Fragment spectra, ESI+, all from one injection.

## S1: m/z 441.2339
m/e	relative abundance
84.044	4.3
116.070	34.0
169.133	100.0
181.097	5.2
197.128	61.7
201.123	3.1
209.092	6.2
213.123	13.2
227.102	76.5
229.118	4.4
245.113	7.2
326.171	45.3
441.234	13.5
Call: C20H33N4O7+; most likely C20H32N4O7 as [M+H]+. No structure assigned. Class: Polypeptides. (p = 1.00). Eluted at 1.2 min.
Chance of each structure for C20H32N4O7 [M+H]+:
  CC(C)C(NC(=O)C1CCCN1)C(=O)NC(CCC(=O)O)C(=O)N1CCCC1C(=O)O (in silico) (22%)
  none of these (78%)
Annotated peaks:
  84.044: C4H6NO+
  116.070: C5H10NO2+
  169.133: C9H17N2O+
  181.097: C9H13N2O2+
  197.128: C10H17N2O2+
  209.092: C10H13N2O3+
  213.123: C10H17N2O3+
  227.102: C10H15N2O4+
  229.118: C10H17N2O4+
  245.113: C10H17N2O5+ (loss of C10H16N2O2)
  326.171: C15H24N3O5+ (loss of C5H9NO2)
  441.234: precursor

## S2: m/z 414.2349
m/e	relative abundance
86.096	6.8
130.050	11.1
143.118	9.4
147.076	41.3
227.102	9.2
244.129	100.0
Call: C18H32N5O6+; most likely C18H31N5O6 as [M+H]+. No structure assigned. Class: Polypeptides. (p = 0.98). Eluted at 1.2 min.
Chance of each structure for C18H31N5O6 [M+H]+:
  CC(C)CC(NC(=O)CN)C(=O)N1CCCC1C(=O)NC(CCC(N)=O)C(=O)O (in silico) (6%)
  CCC(C)C(NC(=O)CN)C(=O)N1CCCC1C(=O)NC(CCC(N)=O)C(=O)O (in silico) (5%)
  none of these (89%)
Annotated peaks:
  86.096: C5H12N+
  130.050: C5H8NO3+
  143.118: C7H15N2O+
  147.076: C5H11N2O3+
  227.102: C10H15N2O4+ (loss of C8H17N3O2)
  244.129: C10H18N3O4+ (loss of C8H14N2O2)

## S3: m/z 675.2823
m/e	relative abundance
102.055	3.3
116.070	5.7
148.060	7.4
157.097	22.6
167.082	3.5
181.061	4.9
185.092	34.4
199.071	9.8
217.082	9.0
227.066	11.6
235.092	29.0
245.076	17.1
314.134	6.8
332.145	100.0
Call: Ion formula C27H43N6O14+; adduct and structure open. Class: Polypeptides. (p = 0.99). Eluted at 1.2 min.
Annotated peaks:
  116.070: C5H10NO2+
  148.060: C5H10NO4+
  157.097: C7H13N2O2+
  181.061: C8H9N2O3+
  185.092: C8H13N2O3+
  199.071: C8H11N2O4+
  227.066: C9H11N2O5+
  235.092: C8H15N2O6+
  245.076: C9H13N2O6+
  314.134: C13H20N3O6+

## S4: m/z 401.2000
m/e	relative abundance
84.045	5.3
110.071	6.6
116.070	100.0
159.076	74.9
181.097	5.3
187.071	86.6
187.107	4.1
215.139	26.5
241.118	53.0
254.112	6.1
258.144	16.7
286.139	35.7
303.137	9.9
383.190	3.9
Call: C17H29N4O7+; most likely C17H28N4O7 as [M+H]+. No structure assigned. Class: Carboxylic acids and derivatives. (p = 0.97). Eluted at 1.3 min.
Annotated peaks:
  84.045: C4H6NO+
  110.071: C5H8N3+
  116.070: C5H10NO2+
  159.076: C6H11N2O3+
  181.097: C9H13N2O2+
  187.071: C7H11N2O4+
  187.107: C8H15N2O3+
  215.139: C10H19N2O3+ (loss of C7H10N2O4)
  241.118: C11H17N2O4+ (loss of C6H12N2O3)
  254.112: C11H16N3O4+ (loss of C6H13NO3)
  258.144: C11H20N3O4+ (loss of C6H9NO3)
  286.139: C12H20N3O5+ (loss of C5H9NO2)

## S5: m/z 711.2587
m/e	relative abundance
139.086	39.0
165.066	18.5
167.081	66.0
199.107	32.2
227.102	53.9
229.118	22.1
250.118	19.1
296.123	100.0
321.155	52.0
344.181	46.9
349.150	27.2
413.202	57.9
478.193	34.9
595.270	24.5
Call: Formula C27H42N4O18 ([M+H]+), rings plus double bonds: 9. No structure assigned. Eluted at 1.4 min.
Annotated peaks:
  139.086: C7H11N2O+
  165.066: C8H9N2O2+
  167.081: C8H11N2O2+
  199.107: C9H15N2O3+
  227.102: C10H15N2O4+
  229.118: C10H17N2O4+
  250.118: C12H16N3O3+
  296.123: C13H18N3O5+
  344.181: C15H26N3O6+
  478.193: C20H32NO12+
  595.270: C25H43N2O14+ (loss of C2N2O4)

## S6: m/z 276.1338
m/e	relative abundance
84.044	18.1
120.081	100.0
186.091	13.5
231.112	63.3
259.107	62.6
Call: Ion formula C14H18N3O3+; adduct and structure open. (p = 1.00). Eluted at 1.4 min.
Chance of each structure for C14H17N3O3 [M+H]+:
  Cyclo(S-Phe-S-Gln), NC(=O)CCC1NC(=O)C(Cc2ccccc2)NC1=O (30%)
  none of these (70%)
Annotated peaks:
  84.044: C4H6NO+ (loss of C10H12N2O2)
  120.081: C8H10N+ (loss of C6H8N2O3)
  186.091: C12H12NO+ (loss of C2H6N2O2)
  231.112: C13H15N2O2+ (loss of CH3NO)
  259.107: C14H15N2O3+ (loss of NH3)

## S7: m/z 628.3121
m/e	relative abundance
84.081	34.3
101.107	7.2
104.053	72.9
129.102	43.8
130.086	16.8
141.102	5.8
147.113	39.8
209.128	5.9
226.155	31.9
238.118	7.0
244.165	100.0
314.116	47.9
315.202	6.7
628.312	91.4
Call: C27H46N7O8S+; most likely C27H45N7O8S as [M+H]+. No structure assigned. Class: Polypeptides. (p = 0.96). Eluted at 1.4 min.
Chance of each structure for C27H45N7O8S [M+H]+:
  CSCCC(NC(=O)C(C)NC(=O)C1CCC(=O)N1)C(=O)NC(C)C(=O)N1CCCC1C(=O)NC(CCCCN)C(=O)O (in silico) (20%)
  none of these (80%)
Annotated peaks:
  84.081: C5H10N+
  101.107: C5H13N2+
  104.053: C4H10NS+
  129.102: C6H13N2O+
  130.086: C6H12NO2+
  141.102: C7H13N2O+
  147.113: C6H15N2O2+
  209.128: C11H17N2O2+
  226.155: C11H20N3O2+
  238.118: C11H16N3O3+
  244.165: C11H22N3O3+
  315.202: C14H27N4O4+
  628.312: precursor

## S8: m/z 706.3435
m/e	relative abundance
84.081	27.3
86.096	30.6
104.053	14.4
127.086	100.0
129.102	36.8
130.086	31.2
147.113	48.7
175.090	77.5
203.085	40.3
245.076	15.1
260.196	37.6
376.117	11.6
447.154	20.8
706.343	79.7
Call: C29H52N7O11S+; most likely C29H51N7O11S as [M+H]+. No structure assigned. Class: Polypeptides. (p = 0.98). Eluted at 1.4 min.
Annotated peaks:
  84.081: C5H10N+
  86.096: C5H12N+
  104.053: C4H10NS+
  127.086: C6H11N2O+
  129.102: C6H13N2O+
  130.086: C6H12NO2+
  147.113: C6H15N2O2+
  175.090: C7H15N2OS+
  245.076: C9H13N2O6+
  260.196: C12H26N3O3+
  447.154: C17H27N4O8S+
  706.343: precursor

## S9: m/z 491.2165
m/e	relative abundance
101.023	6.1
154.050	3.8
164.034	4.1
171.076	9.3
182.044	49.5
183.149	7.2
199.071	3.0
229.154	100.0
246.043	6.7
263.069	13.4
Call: Ion formula C20H35N4O8S+; adduct and structure open. Class: Polypeptides. (p = 1.00). Eluted at 1.5 min.
Annotated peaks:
  101.023: C4H5O3+
  164.034: C8H6NO3+
  171.076: C7H11N2O3+
  182.044: C8H8NO4+
  183.149: C10H19N2O+
  229.154: C11H21N2O3+
  246.043: C9H12NO5S+

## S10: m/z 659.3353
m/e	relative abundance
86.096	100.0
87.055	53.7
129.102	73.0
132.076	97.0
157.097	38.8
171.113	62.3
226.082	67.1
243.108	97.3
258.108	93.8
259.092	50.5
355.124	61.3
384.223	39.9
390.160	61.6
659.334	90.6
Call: C27H47N8O11+; most likely C27H46N8O11 as [M+H]+. No structure assigned. Class: Polypeptides. (p = 0.99). Eluted at 1.5 min.
Annotated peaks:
  86.096: C5H12N+
  87.055: C3H7N2O+
  129.102: C6H13N2O+
  132.076: C4H10N3O2+
  157.097: C7H13N2O2+
  171.113: C8H15N2O2+
  226.082: C9H12N3O4+
  258.108: C10H16N3O5+
  259.092: C10H15N2O6+
  390.160: C14H24N5O8+
  659.334: precursor

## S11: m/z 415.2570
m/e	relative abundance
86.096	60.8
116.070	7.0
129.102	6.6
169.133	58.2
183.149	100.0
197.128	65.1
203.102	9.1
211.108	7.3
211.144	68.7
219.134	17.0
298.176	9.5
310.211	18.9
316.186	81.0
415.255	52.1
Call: C19H35N4O6+; most likely C19H34N4O6 as [M+H]+. No structure assigned. Class: Polypeptides. (p = 0.98). Eluted at 1.5 min.
Chance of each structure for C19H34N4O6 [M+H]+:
  CC(C)CC(NC(=O)C1CCCN1C(=O)C(N)C(C)C)C(=O)NC(CO)C(=O)O (in silico) (7%)
  CCC(C)C(NC(=O)C1CCCN1C(=O)C(N)C(C)C)C(=O)NC(CO)C(=O)O (in silico) (5%)
  none of these (88%)
Annotated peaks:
  86.096: C5H12N+
  116.070: C5H10NO2+
  129.102: C6H13N2O+
  169.133: C9H17N2O+
  183.149: C10H19N2O+
  197.128: C10H17N2O2+
  203.102: C8H15N2O4+
  211.108: C10H15N2O3+
  211.144: C11H19N2O2+
  219.134: C9H19N2O4+ (loss of C10H16N2O2)
  298.176: C14H24N3O4+ (loss of C5H11NO2)
  310.211: C16H28N3O3+ (loss of C3H7NO3)
  316.186: C14H26N3O5+ (loss of C5H9NO)
  415.255: precursor

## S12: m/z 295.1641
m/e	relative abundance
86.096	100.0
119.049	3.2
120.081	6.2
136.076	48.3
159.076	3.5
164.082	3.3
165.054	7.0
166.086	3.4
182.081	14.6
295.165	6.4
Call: C15H22N2O4, seen as [M+H]+. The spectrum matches Ile-Tyr, CCC(C)C(N)C(=O)NC(Cc1ccc(O)cc1)C(=O)O (MSI level 2). Regioisomers cannot be ruled out by MS2. Eluted at 1.5 min.
Annotated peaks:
  86.096: C5H12N+
  119.049: C8H7O+ (loss of C7H16N2O3)
  120.081: C8H10N+ (loss of C7H13NO4)
  136.076: C8H10NO+ (loss of C7H13NO3)
  165.054: C9H9O3+ (loss of C6H14N2O)
  182.081: C9H12NO3+ (loss of C6H11NO)
  295.165: precursor

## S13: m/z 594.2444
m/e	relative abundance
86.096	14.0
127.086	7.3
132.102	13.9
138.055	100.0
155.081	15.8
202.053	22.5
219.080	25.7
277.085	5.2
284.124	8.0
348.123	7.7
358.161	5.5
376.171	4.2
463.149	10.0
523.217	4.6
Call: C23H40N5O11S+; most likely C23H39N5O11S as [M+H]+. No structure assigned. (p = 0.95). Eluted at 1.5 min.
Annotated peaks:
  86.096: C5H12N+
  127.086: C6H11N2O+
  132.102: C6H14NO2+
  138.055: C7H8NO2+
  155.081: C7H11N2O2+
  202.053: C8H12NO3S+
  284.124: C12H18N3O5+
  358.161: C15H24N3O7+
  376.171: C15H26N3O8+
  463.149: C17H27N4O9S+ (loss of C6H13NO2)

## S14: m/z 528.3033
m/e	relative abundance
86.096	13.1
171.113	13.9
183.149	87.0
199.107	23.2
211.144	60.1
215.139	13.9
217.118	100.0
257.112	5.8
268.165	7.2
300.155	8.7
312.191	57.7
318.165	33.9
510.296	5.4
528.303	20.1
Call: C24H42N5O8+; most likely C24H41N5O8 as [M+H]+. No structure assigned. Class: Polypeptides. (p = 1.00). Eluted at 1.5 min.
Chance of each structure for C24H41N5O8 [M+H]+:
  CC(C)CC(NC(=O)C1CCCN1)C(=O)NC(C(=O)N1CCCC1C(=O)NC(C(=O)O)C(C)O)C(C)O (in silico) (13%)
  CCC(C)C(NC(=O)C1CCCN1)C(=O)NC(C(=O)N1CCCC1C(=O)NC(C(=O)O)C(C)O)C(C)O (in silico) (5%)
  none of these (82%)
Annotated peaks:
  86.096: C5H12N+
  171.113: C8H15N2O2+
  183.149: C10H19N2O+
  199.107: C9H15N2O3+
  211.144: C11H19N2O2+
  215.139: C10H19N2O3+
  217.118: C9H17N2O4+
  257.112: C11H17N2O5+
  268.165: C13H22N3O3+
  300.155: C13H22N3O5+
  312.191: C15H26N3O4+
  318.165: C13H24N3O6+
  528.303: precursor

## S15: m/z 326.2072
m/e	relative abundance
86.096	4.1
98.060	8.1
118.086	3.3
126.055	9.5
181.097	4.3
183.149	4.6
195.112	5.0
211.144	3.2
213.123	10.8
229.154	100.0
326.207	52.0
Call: C16H28N3O4+; most likely C16H27N3O4 as [M+H]+. No structure assigned. Class: Polypeptides. (p = 0.99). Eluted at 1.5 min.
Chance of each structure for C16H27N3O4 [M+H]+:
  Pro-Pro-Ile, CCC(C)C(NC(=O)C1CCCN1C(=O)C1CCCN1)C(=O)O (20%)
  Pro-Pro-Leu, CC(C)CC(NC(=O)C1CCCN1C(=O)C1CCCN1)C(=O)O (8%)
  none of these (72%)
Annotated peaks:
  86.096: C5H12N+
  98.060: C5H8NO+
  126.055: C6H8NO2+
  181.097: C9H13N2O2+ (loss of C7H15NO2)
  183.149: C10H19N2O+ (loss of C6H9NO3)
  195.112: C10H15N2O2+ (loss of C6H13NO2)
  213.123: C10H17N2O3+ (loss of C6H11NO)
  229.154: C11H21N2O3+ (loss of C5H7NO)
  326.207: precursor

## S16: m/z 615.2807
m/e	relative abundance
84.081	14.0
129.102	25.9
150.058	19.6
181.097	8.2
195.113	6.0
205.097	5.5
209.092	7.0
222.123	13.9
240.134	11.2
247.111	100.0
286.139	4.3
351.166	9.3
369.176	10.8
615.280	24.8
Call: C26H43N6O9S+; most likely C26H42N6O9S as [M+H]+. No structure assigned. Class: Polypeptides. (p = 0.96). Eluted at 1.5 min.
Chance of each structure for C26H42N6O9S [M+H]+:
  CSCCC(NC(=O)C1CCCN1C(=O)C(CCC(=O)O)NC(=O)C(CCCCN)NC(=O)C1CCC(=O)N1)C(=O)O (in silico) (23%)
  none of these (77%)
Annotated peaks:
  84.081: C5H10N+
  129.102: C6H13N2O+
  150.058: C5H12NO2S+
  181.097: C9H13N2O2+
  195.113: C10H15N2O2+
  205.097: C11H13N2O2+
  209.092: C10H13N2O3+
  222.123: C11H16N3O2+
  240.134: C11H18N3O3+
  286.139: C12H20N3O5+
  369.176: C16H25N4O6+
  615.280: precursor

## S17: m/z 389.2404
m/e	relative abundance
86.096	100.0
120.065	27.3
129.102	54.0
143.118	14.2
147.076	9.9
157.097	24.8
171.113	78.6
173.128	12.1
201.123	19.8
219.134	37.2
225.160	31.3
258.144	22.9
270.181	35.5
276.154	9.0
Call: C17H33N4O6+; most likely C17H32N4O6 as [M+H]+. No structure assigned. (p = 0.97). Eluted at 1.5 min.
Annotated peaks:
  86.096: C5H12N+
  120.065: C4H10NO3+
  129.102: C6H13N2O+
  143.118: C7H15N2O+
  147.076: C5H11N2O3+
  157.097: C7H13N2O2+
  171.113: C8H15N2O2+
  173.128: C8H17N2O2+
  201.123: C9H17N2O3+ (loss of C8H16N2O3)
  219.134: C9H19N2O4+ (loss of C8H14N2O2)
  225.160: C12H21N2O2+ (loss of C5H12N2O4)
  258.144: C11H20N3O4+ (loss of C6H13NO2)
  270.181: C13H24N3O3+ (loss of C4H9NO3)
  276.154: C11H22N3O5+ (loss of C6H11NO)

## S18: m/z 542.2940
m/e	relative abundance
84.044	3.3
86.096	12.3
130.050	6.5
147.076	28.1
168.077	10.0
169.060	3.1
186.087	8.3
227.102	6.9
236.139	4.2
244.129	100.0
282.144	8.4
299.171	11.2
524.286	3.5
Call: C23H40N7O8+; most likely C23H39N7O8 as [M+H]+. No structure assigned. (p = 0.98). Eluted at 1.5 min.
Chance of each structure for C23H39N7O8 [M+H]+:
  CC(C)CC(NC(=O)CNC(=O)C(N)CCC(N)=O)C(=O)N1CCCC1C(=O)NC(CCC(N)=O)C(=O)O (in silico) (10%)
  CCC(C)C(NC(=O)CNC(=O)C(N)CCC(N)=O)C(=O)N1CCCC1C(=O)NC(CCC(N)=O)C(=O)O (in silico) (3%)
  none of these (87%)
Annotated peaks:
  86.096: C5H12N+
  130.050: C5H8NO3+
  147.076: C5H11N2O3+
  168.077: C7H10N3O2+
  186.087: C7H12N3O3+
  227.102: C10H15N2O4+
  236.139: C12H18N3O2+
  244.129: C10H18N3O4+
  282.144: C13H20N3O4+

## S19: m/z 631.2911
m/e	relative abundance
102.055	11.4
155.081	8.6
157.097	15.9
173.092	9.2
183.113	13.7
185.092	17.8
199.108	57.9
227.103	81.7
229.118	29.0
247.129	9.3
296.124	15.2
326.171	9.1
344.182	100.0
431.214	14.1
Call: C26H43N6O12+; most likely C26H42N6O12 as [M+H]+. No structure assigned. Class: Polypeptides. (p = 0.96). Eluted at 1.6 min.
Annotated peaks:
  102.055: C4H8NO2+
  155.081: C7H11N2O2+
  157.097: C7H13N2O2+
  173.092: C7H13N2O3+
  183.113: C9H15N2O2+
  185.092: C8H13N2O3+
  199.108: C9H15N2O3+
  227.103: C10H15N2O4+
  296.124: C13H18N3O5+
  326.171: C15H24N3O5+
  344.182: C15H26N3O6+

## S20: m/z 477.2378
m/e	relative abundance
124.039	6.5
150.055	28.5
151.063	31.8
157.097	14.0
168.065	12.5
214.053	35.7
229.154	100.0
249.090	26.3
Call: Ion formula C20H37N4O7S+; adduct and structure open. (p = 0.95). Eluted at 1.6 min.
Annotated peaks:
  124.039: C6H6NO2+
  150.055: C8H8NO2+
  151.063: C8H9NO2+•
  157.097: C7H13N2O2+
  168.065: C8H10NO3+
  214.053: C9H12NO3S+
  229.154: C11H21N2O3+

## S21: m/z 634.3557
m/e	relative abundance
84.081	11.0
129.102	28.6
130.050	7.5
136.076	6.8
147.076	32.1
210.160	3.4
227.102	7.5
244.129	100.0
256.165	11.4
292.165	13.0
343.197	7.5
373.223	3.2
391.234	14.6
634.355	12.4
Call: C30H48N7O8+; most likely C30H47N7O8 as [M+H]+. No structure assigned. Class: Carboxylic acids and derivatives. (p = 0.99). Eluted at 1.6 min.
Chance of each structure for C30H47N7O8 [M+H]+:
  CC(C)C(NC(=O)C(CCCCN)NC(=O)C(N)Cc1ccc(O)cc1)C(=O)N1CCCC1C(=O)NC(CCC(N)=O)C(=O)O (in silico) (21%)
  CC(C)C(NC(=O)C(Cc1ccc(O)cc1)NC(=O)C(N)CCCCN)C(=O)N1CCCC1C(=O)NC(CCC(N)=O)C(=O)O (in silico) (4%)
  none of these (75%)
Annotated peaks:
  84.081: C5H10N+
  129.102: C6H13N2O+
  130.050: C5H8NO3+
  136.076: C8H10NO+
  147.076: C5H11N2O3+
  227.102: C10H15N2O4+
  244.129: C10H18N3O4+
  256.165: C12H22N3O3+
  292.165: C15H22N3O3+
  343.197: C15H27N4O5+
  634.355: precursor

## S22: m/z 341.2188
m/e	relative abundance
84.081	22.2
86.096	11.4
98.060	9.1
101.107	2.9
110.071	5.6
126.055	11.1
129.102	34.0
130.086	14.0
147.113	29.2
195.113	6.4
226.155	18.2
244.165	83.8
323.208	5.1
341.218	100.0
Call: Ion formula C16H29N4O4+; adduct and structure open. Class: Polypeptides. (p = 1.00). Eluted at 1.6 min.
Annotated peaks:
  84.081: C5H10N+
  86.096: C5H12N+
  98.060: C5H8NO+
  110.071: C5H8N3+
  126.055: C6H8NO2+
  129.102: C6H13N2O+
  130.086: C6H12NO2+
  147.113: C6H15N2O2+ (loss of C10H14N2O2)
  195.113: C10H15N2O2+ (loss of C6H14N2O2)
  226.155: C11H20N3O2+ (loss of C5H9NO2)
  244.165: C11H22N3O3+ (loss of C5H7NO)
  323.208: C16H27N4O3+ (loss of H2O)
  341.218: precursor

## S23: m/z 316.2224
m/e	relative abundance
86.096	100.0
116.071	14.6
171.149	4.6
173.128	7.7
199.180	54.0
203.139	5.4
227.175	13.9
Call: C15H30N3O4+; most likely C15H29N3O4 as [M+H]+. No structure assigned. (p = 0.99). Eluted at 1.6 min.
Chance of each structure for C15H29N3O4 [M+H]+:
  Leu-Leu-Ala, CC(C)CC(N)C(=O)NC(CC(C)C)C(=O)NC(C)C(=O)O (14%)
  Leu-Ile-Ala, CCC(C)C(NC(=O)C(N)CC(C)C)C(=O)NC(C)C(=O)O (6%)
  Ile-Leu-Ala, CCC(C)C(N)C(=O)NC(CC(C)C)C(=O)NC(C)C(=O)O (5%)
  Ile-Ile-Ala, CCC(C)C(N)C(=O)NC(C(=O)NC(C)C(=O)O)C(C)CC (4%)
  none of these (71%)
Annotated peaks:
  86.096: C5H12N+
  116.071: C5H10NO2+
  171.149: C9H19N2O+ (loss of C6H11NO3)
  173.128: C8H17N2O2+ (loss of C7H13NO2)
  199.180: C11H23N2O+ (loss of C4H7NO3)
  203.139: C9H19N2O3+ (loss of C6H11NO)
  227.175: C12H23N2O2+ (loss of C3H7NO2)

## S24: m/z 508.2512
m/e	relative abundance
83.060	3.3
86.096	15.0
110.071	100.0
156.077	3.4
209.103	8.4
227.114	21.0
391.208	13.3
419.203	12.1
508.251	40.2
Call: C22H34N7O7+; most likely C22H33N7O7 as [M+H]+. No structure assigned. Class: Polypeptides. (p = 0.96). Eluted at 1.7 min.
Chance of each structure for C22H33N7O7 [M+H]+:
  CCC(C)C(NC(=O)CNC(=O)C1CCC(=O)N1)C(=O)NC(Cc1cnc[nH]1)C(=O)NC(C)C(=O)O (in silico) (21%)
  none of these (79%)
Annotated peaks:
  86.096: C5H12N+
  110.071: C5H8N3+
  209.103: C9H13N4O2+
  227.114: C9H15N4O3+
  391.208: C18H27N6O4+ (loss of C4H7NO3)
  419.203: C19H27N6O5+ (loss of C3H7NO2)
  508.251: precursor

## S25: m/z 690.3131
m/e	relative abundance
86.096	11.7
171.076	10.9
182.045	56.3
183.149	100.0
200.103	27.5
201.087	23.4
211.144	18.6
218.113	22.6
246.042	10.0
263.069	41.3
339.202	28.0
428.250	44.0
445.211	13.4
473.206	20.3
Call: C28H48N7O11S+; most likely C28H47N7O11S as [M+H]+. No structure assigned. (p = 0.95). Eluted at 1.7 min.
Annotated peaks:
  86.096: C5H12N+
  171.076: C7H11N2O3+
  183.149: C10H19N2O+
  200.103: C8H14N3O3+
  201.087: C8H13N2O4+
  211.144: C11H19N2O2+
  218.113: C8H16N3O4+

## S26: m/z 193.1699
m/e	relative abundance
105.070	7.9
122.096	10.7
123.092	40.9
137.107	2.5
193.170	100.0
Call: C12H21N2+; most likely C12H20N2 as [M+H]+. No structure assigned. (p = 0.96). Eluted at 1.7 min.
Chance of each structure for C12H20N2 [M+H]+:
  Tremorine, C(#CCN1CCCC1)CN1CCCC1 (28%)
  none of these (72%)
Annotated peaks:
  105.070: C8H9+ (loss of C4H12N2)
  122.096: C8H12N+ (loss of C4H9N)
  123.092: C7H11N2+ (loss of C5H10)
  137.107: C8H13N2+ (loss of C4H8)
  193.170: precursor

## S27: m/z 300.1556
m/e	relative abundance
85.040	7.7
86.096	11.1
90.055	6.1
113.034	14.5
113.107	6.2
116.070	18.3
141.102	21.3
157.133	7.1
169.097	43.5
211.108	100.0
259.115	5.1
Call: C13H22N3O5+; most likely C13H21N3O5 as [M+H]+. No structure assigned. Class: Carboxylic acids and derivatives. (p = 0.86). Eluted at 1.7 min.
Annotated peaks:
  85.040: C3H5N2O+
  86.096: C5H12N+
  90.055: C3H8NO2+
  113.034: C4H5N2O2+ (loss of C9H17NO3)
  113.107: C6H13N2+ (loss of C7H9NO5)
  116.070: C5H10NO2+ (loss of C8H12N2O3)
  141.102: C7H13N2O+ (loss of C6H9NO4)
  157.133: C8H17N2O+ (loss of C5H5NO4)
  169.097: C8H13N2O2+ (loss of C5H9NO3)
  211.108: C10H15N2O3+ (loss of C3H7NO2)

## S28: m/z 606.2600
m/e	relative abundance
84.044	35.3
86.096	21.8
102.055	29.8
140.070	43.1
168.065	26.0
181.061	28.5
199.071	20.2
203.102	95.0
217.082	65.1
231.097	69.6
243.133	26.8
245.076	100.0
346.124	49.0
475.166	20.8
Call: C24H40N5O13+; most likely C24H39N5O13 as [M+H]+. No structure assigned. Class: Carboxylic acids and derivatives. (p = 0.96). Eluted at 1.7 min.
Annotated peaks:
  84.044: C4H6NO+
  86.096: C5H12N+
  102.055: C4H8NO2+
  140.070: C7H10NO2+
  168.065: C8H10NO3+
  181.061: C8H9N2O3+
  199.071: C8H11N2O4+
  203.102: C8H15N2O4+
  217.082: C8H13N2O5+
  231.097: C9H15N2O5+
  243.133: C11H19N2O4+
  245.076: C9H13N2O6+
  346.124: C13H20N3O8+
  475.166: C18H27N4O11+ (loss of C6H13NO2)

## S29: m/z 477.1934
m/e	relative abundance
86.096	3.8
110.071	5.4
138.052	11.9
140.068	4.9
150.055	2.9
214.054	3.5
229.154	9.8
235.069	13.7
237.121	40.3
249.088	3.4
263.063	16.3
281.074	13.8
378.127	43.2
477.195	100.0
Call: C20H30N4NaO8+; most likely C20H30N4O8 as [M+Na]+. No structure assigned. (p = 0.94). Eluted at 1.7 min.
Chance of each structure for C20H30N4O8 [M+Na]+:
  CC(C)C(NC(=O)C1CCCN1C(=O)C(CCC(=O)O)NC(=O)C1CCC(=O)N1)C(=O)O (in silico) (21%)
  none of these (79%)
Annotated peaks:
  86.096: C5H12N+
  110.071: C5H8N3+
  138.052: C5H9NNaO2+
  140.068: C5H11NNaO2+
  150.055: C8H8NO2+
  229.154: C11H21N2O3+
  235.069: C9H12N2NaO4+
  237.121: C10H18N2NaO3+
  249.088: C15H14NaO2+
  263.063: C10H12N2NaO5+
  281.074: C10H14N2NaO6+ (loss of C10H16N2O2)
  378.127: C15H21N3NaO7+ (loss of C5H9NO)
  477.195: precursor

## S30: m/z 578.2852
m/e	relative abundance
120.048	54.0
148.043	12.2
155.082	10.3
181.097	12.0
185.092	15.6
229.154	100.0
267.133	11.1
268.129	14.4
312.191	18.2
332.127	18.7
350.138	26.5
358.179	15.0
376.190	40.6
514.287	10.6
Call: C24H44N5O9S+; most likely C24H43N5O9S as [M+H]+. No structure assigned. (p = 0.97). Eluted at 1.7 min.
Annotated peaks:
  120.048: C4H10NOS+
  148.043: C5H10NO2S+
  155.082: C7H11N2O2+
  181.097: C9H13N2O2+
  185.092: C8H13N2O3+
  229.154: C11H21N2O3+
  267.133: C13H19N2O4+
  268.129: C12H18N3O4+
  312.191: C15H26N3O4+
  332.127: C13H22N3O5S+
  350.138: C13H24N3O6S+
  358.179: C16H28N3O4S+
  376.190: C16H30N3O5S+

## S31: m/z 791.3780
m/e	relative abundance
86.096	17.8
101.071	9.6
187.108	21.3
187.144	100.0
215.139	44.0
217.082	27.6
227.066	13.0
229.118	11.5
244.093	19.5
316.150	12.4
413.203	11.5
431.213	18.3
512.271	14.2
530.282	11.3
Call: C32H55N8O15+; most likely C32H54N8O15 as [M+H]+. No structure assigned. Class: Carboxylic acids and derivatives. (p = 0.97). Eluted at 1.7 min.
Annotated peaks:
  86.096: C5H12N+
  101.071: C4H9N2O+
  187.108: C8H15N2O3+
  187.144: C9H19N2O2+
  215.139: C10H19N2O3+
  229.118: C10H17N2O4+

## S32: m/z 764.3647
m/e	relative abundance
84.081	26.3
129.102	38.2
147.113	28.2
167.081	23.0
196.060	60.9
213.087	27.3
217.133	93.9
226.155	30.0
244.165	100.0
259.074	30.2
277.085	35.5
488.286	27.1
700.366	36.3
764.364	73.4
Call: C35H54N7O10S+; most likely C35H53N7O10S as [M+H]+. No structure assigned. Class: Polypeptides. (p = 0.96). Eluted at 1.7 min.
Chance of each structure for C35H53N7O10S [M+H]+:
  CS(=O)CCC(NC(=O)C(N)CCC(=O)O)C(=O)N1CCCC1C(=O)NC(Cc1ccccc1)C(=O)N1CCCC1C(=O)NC(CCCCN)C(=O)O (in silico) (23%)
  none of these (77%)
Annotated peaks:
  84.081: C5H10N+
  129.102: C6H13N2O+
  147.113: C6H15N2O2+
  167.081: C8H11N2O2+
  213.087: C9H13N2O4+
  217.133: C13H17N2O+
  226.155: C11H20N3O2+
  244.165: C11H22N3O3+
  764.364: precursor

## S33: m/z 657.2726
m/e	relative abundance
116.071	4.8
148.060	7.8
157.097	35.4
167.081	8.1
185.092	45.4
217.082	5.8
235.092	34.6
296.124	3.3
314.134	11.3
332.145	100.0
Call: Ion formula C27H41N6O13+; adduct and structure open. Class: Peptidomimetics. (p = 0.96). Eluted at 1.7 min.
Annotated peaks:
  116.071: C5H10NO2+
  148.060: C5H10NO4+
  157.097: C7H13N2O2+
  167.081: C8H11N2O2+
  185.092: C8H13N2O3+
  235.092: C8H15N2O6+
  314.134: C13H20N3O6+
  332.145: C13H22N3O7+

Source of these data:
Organism: Bacillus cereus
Instrument: Q Exactive
Preparation in this study: Solid LB culture, 48 h; LC-MS/MS on a Q Exactive.
Strain: AH187
Medium: LB agar
Time: 48 h
Genotype: cesPT mutant
Data set: Baccereus
MassIVE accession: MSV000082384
